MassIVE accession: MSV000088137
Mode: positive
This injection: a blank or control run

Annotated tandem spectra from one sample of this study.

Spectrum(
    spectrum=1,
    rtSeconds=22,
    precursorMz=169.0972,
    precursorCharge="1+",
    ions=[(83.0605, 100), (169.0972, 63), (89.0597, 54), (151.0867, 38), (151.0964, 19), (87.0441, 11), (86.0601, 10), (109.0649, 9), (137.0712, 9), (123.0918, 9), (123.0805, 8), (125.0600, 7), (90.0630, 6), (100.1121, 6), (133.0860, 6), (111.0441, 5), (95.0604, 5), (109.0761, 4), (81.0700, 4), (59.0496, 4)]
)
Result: Composition C8H13N2O2+; not identified further.

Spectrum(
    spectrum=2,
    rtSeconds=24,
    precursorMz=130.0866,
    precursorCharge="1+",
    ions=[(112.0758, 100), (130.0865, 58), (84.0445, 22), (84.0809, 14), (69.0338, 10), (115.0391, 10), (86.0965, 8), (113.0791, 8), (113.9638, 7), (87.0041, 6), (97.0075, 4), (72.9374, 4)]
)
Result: C6H12NO2+; most likely C6H11NO2 as [M+H]+. No structure assigned. Likely class: Pyrrolidines.
Ranked candidates for C6H11NO2 [M+H]+: 1-(2-Hydroxyethyl)pyrrolidin-2-one, O=C1CCCN1CCO (0.48); something else (0.52)

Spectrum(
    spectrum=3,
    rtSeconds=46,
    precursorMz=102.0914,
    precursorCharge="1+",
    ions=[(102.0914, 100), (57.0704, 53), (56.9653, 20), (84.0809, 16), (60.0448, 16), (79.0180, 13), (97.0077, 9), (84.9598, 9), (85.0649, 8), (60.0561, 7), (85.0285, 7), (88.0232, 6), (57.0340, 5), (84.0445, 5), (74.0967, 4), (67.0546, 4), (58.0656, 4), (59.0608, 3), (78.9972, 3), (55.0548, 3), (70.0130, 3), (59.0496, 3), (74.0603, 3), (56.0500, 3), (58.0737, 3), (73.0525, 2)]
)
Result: Composition C5H12NO+; not identified further.

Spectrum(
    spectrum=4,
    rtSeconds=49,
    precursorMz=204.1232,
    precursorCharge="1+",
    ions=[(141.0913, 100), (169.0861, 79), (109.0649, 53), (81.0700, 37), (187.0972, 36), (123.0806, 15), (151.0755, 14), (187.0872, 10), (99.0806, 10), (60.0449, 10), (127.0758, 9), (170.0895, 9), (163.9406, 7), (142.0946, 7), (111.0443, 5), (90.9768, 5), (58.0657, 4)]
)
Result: Composition C9H18NO4+; not identified further.

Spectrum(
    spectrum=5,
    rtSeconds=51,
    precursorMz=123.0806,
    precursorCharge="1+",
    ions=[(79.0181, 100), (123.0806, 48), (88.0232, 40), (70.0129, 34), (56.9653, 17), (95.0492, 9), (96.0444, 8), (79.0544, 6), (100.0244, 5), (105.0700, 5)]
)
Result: C8H11O+; most likely C8H10O as [M+H]+. No structure assigned.

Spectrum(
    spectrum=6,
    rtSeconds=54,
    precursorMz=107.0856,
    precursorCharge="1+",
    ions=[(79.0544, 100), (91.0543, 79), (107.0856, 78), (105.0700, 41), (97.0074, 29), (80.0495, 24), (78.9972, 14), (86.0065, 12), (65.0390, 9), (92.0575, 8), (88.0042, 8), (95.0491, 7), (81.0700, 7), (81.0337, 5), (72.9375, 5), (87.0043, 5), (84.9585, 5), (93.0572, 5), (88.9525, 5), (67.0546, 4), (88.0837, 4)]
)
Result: Fragments: 91.0543 C7H7+, 81.0700 C6H9+, 79.0544 C6H7+, 67.0546 C5H7+, 65.0390 C5H5+. Composition C8H11+; not identified further.

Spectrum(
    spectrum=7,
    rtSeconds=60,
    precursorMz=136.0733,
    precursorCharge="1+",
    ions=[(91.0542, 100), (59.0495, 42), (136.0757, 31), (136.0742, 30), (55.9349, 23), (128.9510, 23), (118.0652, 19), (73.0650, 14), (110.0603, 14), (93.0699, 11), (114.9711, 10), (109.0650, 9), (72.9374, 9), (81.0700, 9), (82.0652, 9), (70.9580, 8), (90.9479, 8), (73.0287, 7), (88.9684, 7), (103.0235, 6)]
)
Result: Composition C8H10NO+; not identified further.

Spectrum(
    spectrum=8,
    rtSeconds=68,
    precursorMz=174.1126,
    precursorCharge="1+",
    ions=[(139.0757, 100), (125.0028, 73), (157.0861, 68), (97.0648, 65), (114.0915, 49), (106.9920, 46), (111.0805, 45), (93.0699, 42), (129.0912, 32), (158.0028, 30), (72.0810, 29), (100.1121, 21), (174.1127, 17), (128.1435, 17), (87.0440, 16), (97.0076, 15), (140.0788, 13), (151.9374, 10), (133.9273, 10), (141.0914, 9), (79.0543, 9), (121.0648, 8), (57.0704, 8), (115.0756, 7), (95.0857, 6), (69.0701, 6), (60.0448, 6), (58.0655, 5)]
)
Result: Fragments: 157.0861 C8H13O3+, 139.0757 C8H11O2+, 129.0912 C7H13O2+, 111.0805 C7H11O+, 97.0648 C6H9O+, 93.0699 C7H9+. Composition C8H16NO3+; not identified further.

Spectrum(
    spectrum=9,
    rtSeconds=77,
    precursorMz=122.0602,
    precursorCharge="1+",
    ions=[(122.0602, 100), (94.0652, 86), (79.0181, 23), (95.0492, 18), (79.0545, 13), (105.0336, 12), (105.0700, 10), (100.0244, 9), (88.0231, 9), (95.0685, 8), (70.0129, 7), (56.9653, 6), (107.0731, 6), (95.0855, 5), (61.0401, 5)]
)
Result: Main product ions: 95.0492 C6H7O+, 94.0652 C6H8N+, 79.0181 C5H3O+. Composition C7H8NO+; not identified further.
Ranked candidates: Benzamide, NC(=O)c1ccccc1 as [M+H]+ (0.15); Gabaculine, NC1C=CC=C(C(=O)O)C1 as [M+H-H2O]+ (0.07); NC=C1C=CC=CC1=O as [M+H]+ (0.03); 6-aminocyclohexa-1,3-diene-1-carboxylic acid, NC1CC=CC=C1C(=O)O as [M+H-H2O]+ (0.03); something else (0.72)

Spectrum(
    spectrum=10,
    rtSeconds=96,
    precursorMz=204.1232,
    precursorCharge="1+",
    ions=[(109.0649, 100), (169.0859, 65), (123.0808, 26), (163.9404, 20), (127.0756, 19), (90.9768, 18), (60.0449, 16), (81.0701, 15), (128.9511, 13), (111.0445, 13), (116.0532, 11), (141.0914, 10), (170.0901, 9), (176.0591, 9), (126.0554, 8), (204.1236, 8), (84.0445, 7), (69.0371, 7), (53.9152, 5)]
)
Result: C9H18NO4+; most likely C9H14O4 as [M+NH4]+. No structure assigned.
Ranked candidates for C9H14O4 [M+NH4]+: 1,1-Cyclopentanediacetic acid, O=C(O)CC1(CC(=O)O)CCCC1 (0.35); something else (0.65)

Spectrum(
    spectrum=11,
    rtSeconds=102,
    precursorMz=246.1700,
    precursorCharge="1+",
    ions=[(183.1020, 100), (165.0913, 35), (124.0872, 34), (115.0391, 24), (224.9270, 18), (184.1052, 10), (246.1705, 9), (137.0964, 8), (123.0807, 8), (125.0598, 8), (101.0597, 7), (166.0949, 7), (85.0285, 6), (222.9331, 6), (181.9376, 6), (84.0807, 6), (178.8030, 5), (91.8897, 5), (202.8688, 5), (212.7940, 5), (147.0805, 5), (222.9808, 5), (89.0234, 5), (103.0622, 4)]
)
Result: C12H24NO4+; most likely C12H20O4 as [M+NH4]+. No structure assigned.

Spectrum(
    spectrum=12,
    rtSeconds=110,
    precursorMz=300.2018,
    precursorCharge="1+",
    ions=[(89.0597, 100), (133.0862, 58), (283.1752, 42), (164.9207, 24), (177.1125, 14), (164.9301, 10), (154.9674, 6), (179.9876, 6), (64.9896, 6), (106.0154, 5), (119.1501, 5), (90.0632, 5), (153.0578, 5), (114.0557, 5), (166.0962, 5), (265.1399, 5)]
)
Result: Fragment formulas: 283.1752 C12H27O7+, 133.0862 C6H13O3+, 89.0597 C4H9O2+. Best structure, with high confidence: Hexaethylene glycol, OCCOCCOCCOCCOCCOCCO (C12H26O7, [M+NH4]+). Likely class: Organooxygen compounds.
Ranked candidates for C12H26O7 [M+NH4]+: Hexaethylene glycol, OCCOCCOCCOCCOCCOCCO (0.95); something else (0.05)

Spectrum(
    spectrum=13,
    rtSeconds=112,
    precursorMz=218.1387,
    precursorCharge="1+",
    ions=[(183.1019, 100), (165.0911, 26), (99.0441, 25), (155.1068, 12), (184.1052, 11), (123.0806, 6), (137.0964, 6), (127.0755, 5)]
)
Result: C10H20NO4+; most likely C10H16O4 as [M+NH4]+. No structure assigned.
Ranked candidates for C10H16O4 [M+NH4]+: 6,9-dioxo-decanoic acid, CC(=O)CCC(=O)CCCCC(=O)O (0.18); something else (0.82)

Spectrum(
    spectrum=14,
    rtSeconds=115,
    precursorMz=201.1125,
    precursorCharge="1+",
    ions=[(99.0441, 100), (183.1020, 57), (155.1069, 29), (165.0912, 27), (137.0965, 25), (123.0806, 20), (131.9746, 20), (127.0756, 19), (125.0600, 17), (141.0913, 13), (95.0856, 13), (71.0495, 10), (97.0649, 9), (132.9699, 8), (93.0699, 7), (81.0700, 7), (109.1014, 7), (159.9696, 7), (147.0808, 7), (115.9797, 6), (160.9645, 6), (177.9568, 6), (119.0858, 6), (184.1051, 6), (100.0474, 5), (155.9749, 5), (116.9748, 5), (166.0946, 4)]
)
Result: Composition C10H17O4+; not identified further.

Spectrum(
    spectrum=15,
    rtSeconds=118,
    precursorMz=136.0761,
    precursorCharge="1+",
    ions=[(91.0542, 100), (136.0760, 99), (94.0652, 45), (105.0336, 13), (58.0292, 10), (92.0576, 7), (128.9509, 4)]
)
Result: Composition C8H10NO+; not identified further.

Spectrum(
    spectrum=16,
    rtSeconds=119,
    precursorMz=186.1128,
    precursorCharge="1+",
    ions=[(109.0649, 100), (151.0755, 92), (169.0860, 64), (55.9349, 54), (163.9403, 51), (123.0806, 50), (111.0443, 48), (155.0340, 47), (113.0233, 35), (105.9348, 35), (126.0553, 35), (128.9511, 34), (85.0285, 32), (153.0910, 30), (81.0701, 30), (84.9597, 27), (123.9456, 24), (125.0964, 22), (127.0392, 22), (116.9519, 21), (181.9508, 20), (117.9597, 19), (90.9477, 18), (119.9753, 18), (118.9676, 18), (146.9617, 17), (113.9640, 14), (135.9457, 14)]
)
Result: Peaks explained: 151.0755 C9H11O2+, 109.0649 C7H9O+. Composition C9H16NO3+; not identified further.

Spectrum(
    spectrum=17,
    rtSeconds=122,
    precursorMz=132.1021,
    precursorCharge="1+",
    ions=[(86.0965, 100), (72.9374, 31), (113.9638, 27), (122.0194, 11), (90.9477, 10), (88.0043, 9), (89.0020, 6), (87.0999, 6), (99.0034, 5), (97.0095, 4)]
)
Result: C6H14NO2+; most likely C6H13NO2 as [M+H]+. No structure assigned. Likely class: Carboxylic acids and derivatives.
Ranked candidates for C6H13NO2 [M+H]+: Leucine, CC(C)CC(N)C(=O)O (0.23); Isoleucine, CCC(C)C(N)C(=O)O (0.12); Norleucine, CCCCC(N)C(=O)O (0.05); something else (0.60)

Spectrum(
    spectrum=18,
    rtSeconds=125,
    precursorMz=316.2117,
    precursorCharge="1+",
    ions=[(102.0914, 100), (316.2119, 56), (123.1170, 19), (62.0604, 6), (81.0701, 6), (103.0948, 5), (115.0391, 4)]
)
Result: C16H30NO5+; most likely C16H29NO5 as [M+H]+. No structure assigned. Likely class: Fatty Acyls.
Ranked candidates for C16H29NO5 [M+H]+: COC(=O)CCC(=O)OCCN1C(C)(C)CC(O)CC1(C)C (0.11); CC1(C)CC(OC(=O)CCCC(=O)O)CC(C)(C)N1CCO (in silico) (0.03); COC(=O)CCC(=O)OC1CC(C)(C)N(CCO)C(C)(C)C1 (in silico) (0.03); something else (0.83)

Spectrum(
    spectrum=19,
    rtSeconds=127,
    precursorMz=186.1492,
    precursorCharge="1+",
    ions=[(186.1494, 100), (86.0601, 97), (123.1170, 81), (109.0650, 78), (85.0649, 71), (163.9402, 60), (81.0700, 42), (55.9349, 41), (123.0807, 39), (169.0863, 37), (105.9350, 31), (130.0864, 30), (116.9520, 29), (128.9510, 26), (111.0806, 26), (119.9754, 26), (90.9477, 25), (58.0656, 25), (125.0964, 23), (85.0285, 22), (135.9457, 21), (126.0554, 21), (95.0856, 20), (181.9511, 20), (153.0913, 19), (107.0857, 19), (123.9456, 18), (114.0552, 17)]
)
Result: Composition C10H20NO2+; not identified further.

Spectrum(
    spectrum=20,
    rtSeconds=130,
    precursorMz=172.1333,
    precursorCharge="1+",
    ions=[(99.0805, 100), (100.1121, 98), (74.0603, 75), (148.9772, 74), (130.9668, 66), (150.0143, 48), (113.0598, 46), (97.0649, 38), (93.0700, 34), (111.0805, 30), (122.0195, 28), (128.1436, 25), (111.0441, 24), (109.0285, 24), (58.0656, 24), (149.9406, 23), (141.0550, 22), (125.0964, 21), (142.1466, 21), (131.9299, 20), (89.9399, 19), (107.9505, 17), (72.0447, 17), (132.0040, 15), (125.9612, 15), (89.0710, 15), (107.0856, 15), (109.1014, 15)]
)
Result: Composition C9H18NO2+; not identified further. Possibly formed in the source.

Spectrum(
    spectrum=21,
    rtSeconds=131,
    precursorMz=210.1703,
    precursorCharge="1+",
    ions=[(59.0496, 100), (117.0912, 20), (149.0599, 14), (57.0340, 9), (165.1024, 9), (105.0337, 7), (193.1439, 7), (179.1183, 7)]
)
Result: C9H24NO4+; most likely C9H20O4 as [M+NH4]+. No structure assigned.
Ranked candidates for C9H20O4 [M+NH4]+: 2-[2-(2-hydroxypropoxy)propoxy]propan-1-ol, CC(O)COC(C)COC(C)CO (0.08); 3-[3-(3-hydroxypropoxy)propoxy]propan-1-ol, OCCCOCCCOCCCO (0.08); something else (0.84)

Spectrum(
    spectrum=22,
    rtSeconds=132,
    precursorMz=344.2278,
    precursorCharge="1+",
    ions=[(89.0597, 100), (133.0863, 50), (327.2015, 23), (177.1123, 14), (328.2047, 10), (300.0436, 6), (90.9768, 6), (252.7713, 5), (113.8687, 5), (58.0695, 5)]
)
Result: Best structure, with high confidence: heptaethylene glycol, OCCOCCOCCOCCOCCOCCOCCO (C14H30O8, [M+NH4]+). Likely class: Organooxygen compounds.
Ranked candidates for C14H30O8 [M+NH4]+: heptaethylene glycol, OCCOCCOCCOCCOCCOCCOCCO (0.94); something else (0.06)
